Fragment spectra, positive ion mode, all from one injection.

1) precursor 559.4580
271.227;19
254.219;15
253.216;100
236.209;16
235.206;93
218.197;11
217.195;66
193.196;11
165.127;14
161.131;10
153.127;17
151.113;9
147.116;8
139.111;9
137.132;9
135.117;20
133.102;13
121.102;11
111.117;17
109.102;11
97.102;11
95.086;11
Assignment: Likely formula C32H62O7 ([M+H]+, ion C32H63O7+). Elutes at 426 s.
Possible structures for C32H62O7 [M+H]+ (probability): O=C(O)CCCCCCCCC(O)CCCCCCOC(=O)CCCCCCCCC(O)CCCCCCO 0.17; O=C(O)CCCCCCCCC(CCCCCCO)OC(=O)CCCCCCCCC(O)CCCCCCO 0.06; not listed 0.77
Peak assignments: m/z 95.086 C7H11+; m/z 97.102 C7H13+; m/z 109.102 C8H13+; m/z 111.117 C8H15+; m/z 121.102 C9H13+; m/z 133.102 C10H13+; m/z 135.117 C10H15+; m/z 137.132 C10H17+; m/z 139.111 C9H15O+; m/z 153.127 C10H17O+; m/z 165.127 C11H17O+; m/z 193.196 C14H25+; m/z 217.195 C16H25+; m/z 235.206 C16H27O+; m/z 253.216 C16H29O2+; m/z 271.227 C16H31O3+

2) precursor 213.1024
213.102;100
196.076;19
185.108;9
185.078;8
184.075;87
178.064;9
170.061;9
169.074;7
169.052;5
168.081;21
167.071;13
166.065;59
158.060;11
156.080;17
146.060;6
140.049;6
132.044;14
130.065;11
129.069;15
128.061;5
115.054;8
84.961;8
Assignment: Ion C13H13N2O+; neutral C13H12N2O, RDBE 9; structure open. Elutes at 204 s.
Peak assignments: m/z 115.054 C9H7+ (C4H6N2O lost); m/z 130.065 C9H8N+ (C4H5NO lost); m/z 132.044 C8H6NO+ (C5H7N lost); m/z 140.049 C10H6N+ (C3H7NO lost); m/z 146.060 C9H8NO+ (C4H5N lost); m/z 156.080 C11H10N+ (C2H3NO lost); m/z 158.060 C10H8NO+ (C3H5N lost); m/z 166.065 C12H8N+ (CH5NO lost); m/z 168.081 C12H10N+ (CH3NO lost); m/z 170.061 C11H8NO+ (C2H5N lost); m/z 184.075 C12H10NO+ (CH3N lost); m/z 185.108 C12H13N2+ (CO lost); m/z 196.076 C13H10NO+ (NH3 lost); m/z 213.102 C13H13N2O+ (precursor)

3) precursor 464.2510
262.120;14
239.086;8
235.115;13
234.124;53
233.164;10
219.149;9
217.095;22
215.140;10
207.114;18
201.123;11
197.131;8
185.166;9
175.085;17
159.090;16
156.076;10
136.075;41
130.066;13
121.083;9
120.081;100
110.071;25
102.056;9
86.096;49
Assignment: Likely formula C22H33N5O6 ([M+H]+, ion C22H34N5O6+). Likely class: Polypeptides. Elutes at 229 s.
Possible structures for C22H33N5O6 [M+H]+ (probability): CC(C)CC(NC(=O)C(Cc1ccccc1)NC(=O)C(N)CC(N)=O)C(=O)NC(C)C(=O)O (in silico) 0.11; CCC(C)C(NC(=O)C(Cc1ccccc1)NC(=O)C(N)CC(N)=O)C(=O)NC(C)C(=O)O (in silico) 0.04; not listed 0.85
Peak assignments: m/z 86.096 C5H12N+; m/z 110.071 C5H8N3+; m/z 120.081 C8H10N+; m/z 130.066 C9H8N+; m/z 136.075 C8H10NO+; m/z 175.085 C8H9N5+•; m/z 185.166 C10H21N2O+; m/z 201.123 C9H17N2O3+; m/z 207.114 C11H15N2O2+; m/z 219.149 C13H19N2O+; m/z 233.164 C14H21N2O+; m/z 234.124 C12H16N3O2+; m/z 239.086 C19H11+; m/z 262.120 C15H18O4+•

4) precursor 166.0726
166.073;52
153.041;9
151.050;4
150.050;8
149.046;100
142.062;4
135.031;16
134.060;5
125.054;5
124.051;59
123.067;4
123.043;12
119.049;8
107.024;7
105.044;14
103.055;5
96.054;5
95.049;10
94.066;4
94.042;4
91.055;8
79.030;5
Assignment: Likely formula C6H7N5O ([M+H]+, ion C6H8N5O+). Elutes at 27 s.
Possible structures for C6H7N5O [M+H]+ (probability): 7-MeG, Cn1cnc2nc(N)nc(O)c21 0.34; 1-Methylguanine, Cn1c(N)nc2nc[nH]c2c1=O 0.05; not listed 0.61
Peak assignments: m/z 79.030 C4H3N2+ (C2H5N3O lost); m/z 107.024 C5H3N2O+ (CH5N3 lost); m/z 123.043 C5H5N3O+•; m/z 123.067 C5H7N4+ (HNCO lost); m/z 124.051 C5H6N3O+ (CH2N2 lost); m/z 135.031 C5H3N4O+ (CH5N lost); m/z 149.046 C6H5N4O+ (NH3 lost); m/z 166.073 C6H8N5O+ (precursor)

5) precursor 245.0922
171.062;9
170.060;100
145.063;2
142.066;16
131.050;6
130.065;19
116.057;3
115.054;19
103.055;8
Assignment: Likely formula C13H12N2O3 ([M+H]+, ion C13H13N2O3+). Likely class: Carboxylic acids and derivatives. Elutes at 245 s.
Possible structures for C13H12N2O3 [M+H]+ (probability): Indolyl-3-acryloylglycine, O=C(O)CNC(=O)C=Cc1c[nH]c2ccccc12 0.30; 2-[3-(1H-indol-2-yl)prop-2-enoylamino]acetic acid, O=C(O)CNC(=O)C=Cc1cc2ccccc2[nH]1 0.18; not listed 0.52
Peak assignments: m/z 103.055 C8H7+ (C5H6N2O3 lost); m/z 115.054 C9H7+ (C4H6N2O3 lost); m/z 130.065 C9H8N+ (C4H5NO3 lost); m/z 131.050 C9H7O+ (C4H6N2O2 lost); m/z 142.066 C10H8N+ (C3H5NO3 lost); m/z 170.060 C11H8NO+ (C2H5NO2 lost)

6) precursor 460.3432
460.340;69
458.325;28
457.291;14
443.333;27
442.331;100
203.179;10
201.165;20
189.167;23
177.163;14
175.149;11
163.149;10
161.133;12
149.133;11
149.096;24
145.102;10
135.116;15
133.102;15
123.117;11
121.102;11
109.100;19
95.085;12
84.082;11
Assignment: Ion formula C28H46NO4+; adduct and structure open. Elutes at 397 s.
Peak assignments: m/z 95.085 C7H11+; m/z 109.100 C8H13+; m/z 121.102 C9H13+; m/z 123.117 C9H15+; m/z 133.102 C10H13+; m/z 135.116 C10H15+; m/z 149.096 C10H13O+; m/z 149.133 C11H17+; m/z 161.133 C12H17+; m/z 177.163 C13H21+; m/z 201.165 C15H21+; m/z 203.179 C15H23+; m/z 442.331 C28H44NO3+ (H2O lost); m/z 460.340 C28H46NO4+ (precursor)

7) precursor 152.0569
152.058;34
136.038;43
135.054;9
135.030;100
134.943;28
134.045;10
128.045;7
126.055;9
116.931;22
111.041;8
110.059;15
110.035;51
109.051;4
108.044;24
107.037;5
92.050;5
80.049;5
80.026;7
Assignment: Ion formula C5H6N5O+; adduct and structure open. Elutes at 63 s.
Peak assignments: m/z 108.044 C4H4N4+•; m/z 109.051 C4H5N4+ (HNCO lost); m/z 110.035 C4H4N3O+ (CH2N2 lost); m/z 110.059 C4H6N4+•; m/z 135.030 C5H3N4O+ (NH3 lost); m/z 136.038 C5H4N4O+•; m/z 152.058 C5H6N5O+ (precursor)

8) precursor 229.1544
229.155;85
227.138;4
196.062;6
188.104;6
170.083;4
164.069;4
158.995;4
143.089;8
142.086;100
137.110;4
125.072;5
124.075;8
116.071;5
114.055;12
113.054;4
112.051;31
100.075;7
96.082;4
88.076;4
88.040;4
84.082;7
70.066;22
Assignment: Ion formula C11H21N2O3+; adduct and structure open. Elutes at 28 s.
Possible structures (probability): Tmap, CC(C(=O)N1CCCC1C(=O)[O-])[N+](C)(C)C as [M]+ 0.43; C[N+](C)(C)CCC(=O)N1CCCC1C(=O)O as [M]+ (in silico) 0.05; not listed 0.52
Peak assignments: m/z 70.066 C4H8N+ (C7H13NO3 lost); m/z 84.082 C5H10N+ (C6H11NO3 lost); m/z 100.075 C5H10NO+ (C6H11NO2 lost); m/z 114.055 C5H8NO2+ (C6H13NO lost); m/z 116.071 C5H10NO2+ (C6H11NO lost); m/z 124.075 C7H10NO+ (C4H11NO2 lost); m/z 125.072 C6H9N2O+ (C5H12O2 lost); m/z 142.086 C7H12NO2+ (C4H9NO lost); m/z 229.155 C11H21N2O3+ (precursor)

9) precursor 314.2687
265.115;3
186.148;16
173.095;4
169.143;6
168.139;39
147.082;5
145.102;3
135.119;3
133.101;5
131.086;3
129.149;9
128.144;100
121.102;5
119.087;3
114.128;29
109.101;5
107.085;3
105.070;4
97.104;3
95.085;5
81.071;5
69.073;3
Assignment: Ion formula C18H36NO3+; adduct and structure open. Elutes at 313 s.
Peak assignments: m/z 81.071 C6H9+; m/z 95.085 C7H11+; m/z 109.101 C8H13+; m/z 114.128 C7H16N+; m/z 121.102 C9H13+ (C9H23NO3 lost); m/z 128.144 C8H18N+ (C10H18O3 lost); m/z 133.101 C10H13+ (C8H23NO3 lost); m/z 168.139 C10H18NO+ (C8H18O2 lost); m/z 186.148 C10H20NO2+ (C8H16O lost)

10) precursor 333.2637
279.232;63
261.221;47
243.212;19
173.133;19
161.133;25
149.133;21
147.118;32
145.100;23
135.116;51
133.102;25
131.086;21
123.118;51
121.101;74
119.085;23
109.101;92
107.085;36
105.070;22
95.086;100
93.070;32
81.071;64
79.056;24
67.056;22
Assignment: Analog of 8-hydroxy-8-(3-octyloxiran-2-yl)octanoic acid (CCCCCCCCC1OC1C(O)CCCCCCC(=O)O); mass difference +18.0106, +H2O. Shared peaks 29, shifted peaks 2. Ion formula C18H37O5+. The formula is firmer than the structure. Elutes at 308 s.
Peak assignments: m/z 81.071 C6H9+; m/z 93.070 C7H9+; m/z 95.086 C7H11+; m/z 105.070 C8H9+; m/z 107.085 C8H11+; m/z 109.101 C8H13+; m/z 119.085 C9H11+; m/z 121.101 C9H13+; m/z 123.118 C9H15+; m/z 131.086 C10H11+; m/z 135.116 C10H15+ (C8H22O5 lost); m/z 149.133 C11H17+ (C7H20O5 lost); m/z 161.133 C12H17+ (C6H20O5 lost); m/z 173.133 C13H17+ (C5H20O5 lost); m/z 243.212 C18H27+ (H10O5 lost); m/z 261.221 C18H29O+ (H8O4 lost); m/z 279.232 C18H31O2+ (3 H2O lost)

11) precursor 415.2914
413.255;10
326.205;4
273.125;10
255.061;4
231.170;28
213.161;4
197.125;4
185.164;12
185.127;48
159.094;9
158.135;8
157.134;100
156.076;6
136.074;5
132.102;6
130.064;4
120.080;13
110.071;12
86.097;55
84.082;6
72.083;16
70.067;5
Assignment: Likely formula C20H38N4O5 ([M+H]+, ion C20H39N4O5+). Likely class: Polypeptides. Elutes at 239 s.
Peak assignments: m/z 86.097 C5H12N+; m/z 110.071 C5H8N3+; m/z 120.080 C8H10N+; m/z 132.102 C6H14NO2+; m/z 157.134 C8H17N2O+; m/z 185.164 C10H21N2O+; m/z 197.125 C5H17N4O4+; m/z 213.161 C11H21N2O2+; m/z 231.170 C11H23N2O3+ (C9H16N2O2 lost)

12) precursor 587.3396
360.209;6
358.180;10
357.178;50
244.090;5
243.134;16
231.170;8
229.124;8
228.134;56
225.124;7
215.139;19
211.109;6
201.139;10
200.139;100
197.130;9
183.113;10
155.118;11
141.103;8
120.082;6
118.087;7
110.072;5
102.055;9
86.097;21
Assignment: Likely formula C26H46N6O9 ([M+H]+, ion C26H47N6O9+). Likely class: Carboxylic acids and derivatives. Elutes at 242 s.
Peak assignments: m/z 86.097 C5H12N+; m/z 102.055 C4H8NO2+; m/z 110.072 C5H8N3+; m/z 118.087 C5H12NO2+; m/z 120.082 C8H10N+; m/z 141.103 C7H13N2O+; m/z 155.118 C8H15N2O+; m/z 183.113 C9H15N2O2+; m/z 197.130 C10H17N2O2+; m/z 200.139 C9H18N3O2+; m/z 201.139 C13H17N2+; m/z 215.139 C10H19N2O3+; m/z 225.124 C11H17N2O3+; m/z 228.134 C10H18N3O3+; m/z 231.170 C11H23N2O3+; m/z 243.134 C11H19N2O4+; m/z 357.178 C15H25N4O6+; m/z 360.209 C11H30N5O8+

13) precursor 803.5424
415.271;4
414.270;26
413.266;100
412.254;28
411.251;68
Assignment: Ion formula C48H76NaO8+; adduct and structure open. Likely class: Steroids and steroid derivatives. Elutes at 370 s.
Peak assignments: m/z 411.251 C24H36NaO4+; m/z 413.266 C24H38NaO4+

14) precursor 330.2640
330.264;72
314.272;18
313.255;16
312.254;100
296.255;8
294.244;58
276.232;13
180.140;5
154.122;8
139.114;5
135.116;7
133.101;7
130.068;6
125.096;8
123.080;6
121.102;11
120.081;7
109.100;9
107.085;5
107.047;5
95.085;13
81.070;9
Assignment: Ion formula C18H36NO4+; adduct and structure open. Elutes at 263 s.
Peak assignments: m/z 81.070 C6H9+; m/z 95.085 C7H11+; m/z 107.085 C8H11+; m/z 120.081 C8H10N+; m/z 121.102 C9H13+; m/z 123.080 C8H11O+; m/z 125.096 C8H13O+; m/z 133.101 C10H13+ (C8H23NO4 lost); m/z 135.116 C10H15+ (C8H21NO4 lost); m/z 154.122 C9H16NO+ (C9H20O3 lost); m/z 276.232 C18H30NO+ (3 H2O lost); m/z 294.244 C18H32NO2+ (2 H2O lost); m/z 312.254 C18H34NO3+ (H2O lost); m/z 330.264 C18H36NO4+ (precursor)

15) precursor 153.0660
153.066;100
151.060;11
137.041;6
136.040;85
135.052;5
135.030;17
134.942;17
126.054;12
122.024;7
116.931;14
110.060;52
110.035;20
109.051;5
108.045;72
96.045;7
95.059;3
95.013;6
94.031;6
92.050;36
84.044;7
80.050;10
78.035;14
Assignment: Best structure, with high confidence: N1-Methyl-2-pyridone-5-carboxamide, Cn1cc(C(N)=O)ccc1=O (C7H8N2O2, [M+H]+). Likely class: Pyridines and derivatives. Elutes at 51 s.
Possible structures for C7H8N2O2 [M+H]+ (probability): N1-Methyl-2-pyridone-5-carboxamide, Cn1cc(C(N)=O)ccc1=O 0.95; not listed 0.05
Peak assignments: m/z 80.050 C5H6N+ (C2H3NO2 lost); m/z 84.044 C4H6NO+ (C3H3NO lost); m/z 92.050 C6H6N+ (CH3NO2 lost); m/z 95.013 C5H3O2+ (C2H6N2 lost); m/z 96.045 C5H6NO+ (C2H3NO lost); m/z 108.045 C6H6NO+ (CH3NO lost); m/z 110.060 C6H8NO+ (HNCO lost); m/z 122.024 C6H4NO2+ (CH5N lost); m/z 136.040 C7H6NO2+ (NH3 lost)

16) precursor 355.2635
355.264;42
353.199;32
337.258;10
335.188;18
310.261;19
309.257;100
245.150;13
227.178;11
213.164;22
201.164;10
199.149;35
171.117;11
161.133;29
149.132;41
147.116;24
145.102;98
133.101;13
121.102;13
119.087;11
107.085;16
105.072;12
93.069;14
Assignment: Ion formula C24H35O2+; adduct and structure open. Possibly formed in the source. Elutes at 369 s.
Peak assignments: m/z 107.085 C8H11+; m/z 121.102 C9H13+; m/z 133.101 C10H13+; m/z 145.102 C11H13+; m/z 147.116 C11H15+; m/z 149.132 C11H17+; m/z 161.133 C12H17+ (C12H18O2 lost); m/z 171.117 C13H15+ (C11H20O2 lost); m/z 199.149 C15H19+ (C9H16O2 lost); m/z 201.164 C15H21+ (C9H14O2 lost); m/z 213.164 C16H21+ (C8H14O2 lost); m/z 309.257 C23H33+ (CH2O2 lost); m/z 355.264 C24H35O2+ (precursor)

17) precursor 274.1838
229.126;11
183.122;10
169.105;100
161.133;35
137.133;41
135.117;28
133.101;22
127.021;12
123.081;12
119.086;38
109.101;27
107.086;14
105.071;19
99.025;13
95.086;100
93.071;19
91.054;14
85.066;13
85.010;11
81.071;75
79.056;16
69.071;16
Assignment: Tentative composition C14H28NO2S+. Elutes at 311 s.
Peak assignments: m/z 69.071 C5H9+; m/z 81.071 C6H9+ (C8H19NO2S lost); m/z 85.010 C4H5S+ (C10H23NO2 lost); m/z 85.066 C5H9O+ (C9H19NOS lost); m/z 91.054 C7H7+ (C7H21NO2S lost); m/z 93.071 C7H9+ (C7H19NO2S lost); m/z 95.086 C7H11+ (C7H17NO2S lost); m/z 99.025 C5H7S+ (C9H21NO2 lost); m/z 105.071 C8H9+ (C6H19NO2S lost); m/z 107.086 C8H11+ (C6H17NO2S lost); m/z 109.101 C8H13+ (C6H15NO2S lost); m/z 119.086 C9H11+ (C5H17NO2S lost); m/z 123.081 C8H11O+ (C6H17NOS lost); m/z 127.021 C6H7OS+ (C8H21NO lost); m/z 133.101 C10H13+ (C4H15NO2S lost); m/z 135.117 C10H15+ (C4H13NO2S lost); m/z 137.133 C10H17+ (C4H11NO2S lost); m/z 161.133 C12H17+ (C2H11NO2S lost); m/z 169.105 C10H17S+ (C4H11NO2 lost); m/z 229.126 C12H21O2S+ (C2H7N lost)

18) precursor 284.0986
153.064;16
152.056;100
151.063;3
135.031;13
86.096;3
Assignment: Likely formula C10H13N5O5 ([M+H]+, ion C10H14N5O5+). Likely class: Purine nucleosides. Elutes at 42 s.
Possible structures for C10H13N5O5 [M+H]+ (probability): Guanosine, Nc1nc2c(ncn2C2OC(CO)C(O)C2O)c(=O)[nH]1 0.41; not listed 0.59
Peak assignments: m/z 135.031 C5H3N4O+ (C5H11NO4 lost); m/z 152.056 C5H6N5O+ (C5H8O4 lost)

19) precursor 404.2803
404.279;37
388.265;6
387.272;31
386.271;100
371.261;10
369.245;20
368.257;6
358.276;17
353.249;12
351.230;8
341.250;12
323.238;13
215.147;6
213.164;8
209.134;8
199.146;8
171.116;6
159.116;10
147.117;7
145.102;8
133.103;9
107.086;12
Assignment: Ion formula C24H38NO4+; adduct and structure open. Elutes at 301 s.
Peak assignments: m/z 107.086 C8H11+; m/z 145.102 C11H13+; m/z 147.117 C11H15+; m/z 159.116 C12H15+; m/z 171.116 C13H15+; m/z 213.164 C16H21+ (C8H17NO4 lost); m/z 323.238 C23H31O+ (CH7NO3 lost); m/z 358.276 C23H36NO2+ (CH2O2 lost); m/z 386.271 C24H36NO3+ (H2O lost); m/z 404.279 C24H38NO4+ (precursor)

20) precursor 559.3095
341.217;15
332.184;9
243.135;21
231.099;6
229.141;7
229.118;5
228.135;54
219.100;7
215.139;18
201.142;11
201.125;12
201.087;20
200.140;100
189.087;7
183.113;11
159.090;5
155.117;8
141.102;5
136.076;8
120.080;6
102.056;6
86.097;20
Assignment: Likely formula C24H42N6O9 ([M+H]+, ion C24H43N6O9+). Elutes at 224 s.
Peak assignments: m/z 86.097 C5H12N+; m/z 120.080 C8H10N+; m/z 136.076 C8H10NO+; m/z 141.102 C7H13N2O+; m/z 155.117 C8H15N2O+; m/z 183.113 C9H15N2O2+; m/z 189.087 C7H13N2O4+; m/z 200.140 C9H18N3O2+; m/z 201.087 C8H13N2O4+; m/z 215.139 C10H19N2O3+; m/z 228.135 C10H18N3O3+; m/z 229.118 C10H17N2O4+; m/z 231.099 C10H11N6O+; m/z 341.217 C15H33O8+

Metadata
Species: Mus musculus
Acquired on: maXis
Preparation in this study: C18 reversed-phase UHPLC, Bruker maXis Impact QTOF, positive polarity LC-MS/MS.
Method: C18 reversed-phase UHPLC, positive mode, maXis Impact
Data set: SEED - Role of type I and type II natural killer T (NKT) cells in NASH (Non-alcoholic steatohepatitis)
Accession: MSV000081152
